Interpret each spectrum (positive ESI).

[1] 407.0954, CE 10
231.063 (21, C11H12NaO4+ loss of C6H8O6), 231.101 (4), 407.095 (100, precursor)
Call: C17H20NaO10+; most likely C17H20O10 as [M+Na]+. No structure assigned.

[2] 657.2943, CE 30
481.262 (100, C20H42NaO11+ loss of C6H8O6), 482.265 (4)
Call: C26H50NaO17+; most likely C26H50O17 as [M+Na]+. No structure assigned. Another ion of the same compound would help confirm this.

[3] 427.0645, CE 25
107.087 (4), 111.044 (4, C6H7O2+), 199.022 (13, C6H8NaO6+), 217.032 (4), 223.066 (4), 233.115 (4), 251.032 (100, C13H8NaO4+ loss of C6H8O6), 251.055 (5, C12H11O6+ loss of C7H5NaO4), 251.126 (27), 251.162 (27), 269.043 (4), 293.070 (8), 306.048 (7), 345.133 (4)
Call: C19H16NaO10+; most likely C19H16O10 as [M+Na]+. No structure assigned.

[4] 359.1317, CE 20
84.865 (3), 164.899 (2), 165.088 (3), 183.100 (100, C8H16NaO3+ loss of C6H8O6), 199.022 (7, C6H8NaO6+ loss of C8H16O3), 261.043 (5), 279.054 (6), 290.052 (4), 299.002 (3), 299.024 (3), 303.056 (3), 313.068 (3), 336.896 (4), 359.133 (61, precursor)
Call: C14H24NaO9+; most likely C14H24O9 as [M+Na]+. No structure assigned.

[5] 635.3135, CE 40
83.077 (3), 87.044 (7, C4H7O2+), 89.060 (100, C4H9O2+), 133.086 (36, C6H13O3+), 198.126 (3), 228.827 (3), 273.064 (5), 395.651 (4), 397.996 (3), 464.214 (3), 499.792 (4), 503.867 (3), 538.201 (4), 632.486 (3)
Call: Ion formula C26H51O17+; adduct and structure open. Another ion of the same compound would help confirm this.

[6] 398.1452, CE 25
114.066 (2), 169.122 (2), 204.102 (100, C12H14NO2+ loss of C6H10O7), 221.079 (6), 222.083 (11), 222.112 (8, C12H16NO3+ loss of C6H8O6), 288.124 (2), 300.124 (3), 380.135 (4)
Call: Ion formula C18H24NO9+; adduct and structure open.

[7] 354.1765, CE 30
55.054 (14, C4H7+), 69.070 (6, C5H9+), 85.029 (12, C4H5O2+), 95.923 (4), 97.101 (93, C7H13+), 125.096 (14, C8H13O+), 137.060 (8, C8H9O2+), 143.107 (100, C8H15O2+), 178.086 (26, C10H12NO2+ loss of C4H16O7), 202.867 (4), 216.863 (4), 290.890 (8), 308.901 (21), 324.808 (4)
Call: Ion formula C14H28NO9+; adduct and structure open.

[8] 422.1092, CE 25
85.028 (2), 141.018 (3), 228.102 (4, C14H14NO2+ loss of C5H6O8), 229.050 (100, C13H9O4+ loss of C6H11NO6), 246.048 (3), 246.113 (5, C14H16NO3+ loss of C5H4O7), 290.140 (4)
Call: C19H20NO10+; most likely C19H16O10 as [M+NH4]+. No structure assigned.

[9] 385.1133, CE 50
85.029 (2), 95.013 (2), 95.049 (100, C6H7O+)
Call: Tentative composition C17H21O10+.

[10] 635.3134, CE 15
89.060 (19, C4H9O2+), 133.086 (29, C6H13O3+), 177.112 (15, C8H17O4+), 221.139 (4, C10H21O5+), 283.176 (3), 309.192 (4), 327.201 (2), 353.218 (2), 371.229 (4), 415.254 (4), 459.134 (2), 459.281 (100, C20H43O11+ loss of C6H8O6)
Call: Ion formula C26H51O17+; adduct and structure open. Another ion of the same compound would help confirm this.

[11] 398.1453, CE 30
133.029 (4, C8H5O2+), 169.123 (2), 178.225 (4), 204.102 (100, C12H14NO2+ loss of C6H10O7), 221.079 (5), 222.059 (2), 222.082 (6), 222.113 (9, C12H16NO3+ loss of C6H8O6), 222.150 (2), 300.123 (3)
Call: Ion formula C18H24NO9+; adduct and structure open.

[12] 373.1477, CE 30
59.049 (4), 89.060 (4), 103.039 (6, C4H7O3+), 103.076 (5, C5H11O2+), 104.079 (3), 147.113 (2), 178.215 (3), 179.105 (5, C9H16NaO2+ loss of C6H10O7), 197.115 (100, C9H18NaO3+ loss of C6H8O6), 199.021 (4), 204.075 (2), 303.978 (2), 314.152 (3), 342.079 (2)
Call: C15H26NaO9+; most likely C15H26O9 as [M+Na]+. No structure assigned.

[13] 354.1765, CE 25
55.055 (5, C4H7+), 97.102 (38, C7H13+), 125.096 (9, C8H13O+), 137.060 (5, C8H9O2+), 143.107 (100, C8H15O2+), 178.086 (8, C10H12NO2+ loss of C4H16O7), 246.009 (12), 264.020 (4), 269.026 (4), 289.039 (7), 291.151 (4), 307.050 (4), 308.900 (18), 331.061 (5)
Call: C14H28NO9+; most likely C14H24O9 as [M+NH4]+. No structure assigned.

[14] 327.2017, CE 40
85.028 (4, C4H5O2+), 87.044 (4), 89.060 (100, C4H9O2+), 98.984 (7), 133.086 (9, C6H13O3+ loss of C8H18O5), 178.228 (4), 233.037 (4), 252.910 (5), 257.119 (3), 267.090 (4), 270.920 (3), 280.089 (7), 280.905 (4), 292.089 (4)
Call: heptaethylene glycol, OCCOCCOCCOCCOCCOCCOCCO; C14H30O8, [M+H]+. No standard was run. Likely class: Organooxygen compounds.
Possible structures for C14H30O8 [M+H]+ (probability): heptaethylene glycol, OCCOCCOCCOCCOCCOCCOCCO 0.95; none of these 0.05

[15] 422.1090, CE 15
228.102 (3), 229.050 (100, C13H9O4+ loss of C6H11NO6), 246.113 (4, C14H16NO3+ loss of C5H4O7), 399.097 (3), 405.084 (2)
Call: C19H20NO10+; most likely C19H16O10 as [M+NH4]+. No structure assigned.

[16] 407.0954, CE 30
231.063 (100, C11H12NaO4+ loss of C6H8O6), 231.102 (21, C14H15O3+ loss of C3H5NaO7), 231.113 (4), 347.138 (3), 349.184 (4), 407.096 (3, precursor)
Call: C17H20NaO10+; most likely C17H20O10 as [M+Na]+. No structure assigned.

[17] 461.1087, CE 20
103.039 (4, C4H7O3+), 285.076 (100, C16H13O5+ loss of C6H8O6), 285.217 (2), 461.109 (2, precursor)
Call: Tentative composition C22H21O11+.

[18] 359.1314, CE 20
144.981 (3), 159.092 (4), 162.992 (4), 183.100 (100, C8H16NaO3+ loss of C6H8O6), 199.022 (10, C6H8NaO6+ loss of C8H16O3), 261.044 (8), 279.055 (6), 279.086 (4), 290.050 (5), 299.002 (4), 303.056 (3), 317.012 (7), 331.050 (5), 359.132 (60, precursor)
Call: C14H24NaO9+; most likely C14H24O9 as [M+Na]+. No structure assigned.

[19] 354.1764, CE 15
97.101 (6, C7H13+), 125.096 (3), 143.107 (100, C8H15O2+), 161.117 (5, C8H17O3+ loss of C6H11NO6)
Call: C14H28NO9+; most likely C14H24O9 as [M+NH4]+. No structure assigned.

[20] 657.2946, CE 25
481.262 (100, C20H42NaO11+ loss of C6H8O6), 657.294 (9, precursor)
Call: C26H50NaO17+; most likely C26H50O17 as [M+Na]+. No structure assigned. Another ion of the same compound would help confirm this.

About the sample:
Organism listed for the study: Homo sapiens
Data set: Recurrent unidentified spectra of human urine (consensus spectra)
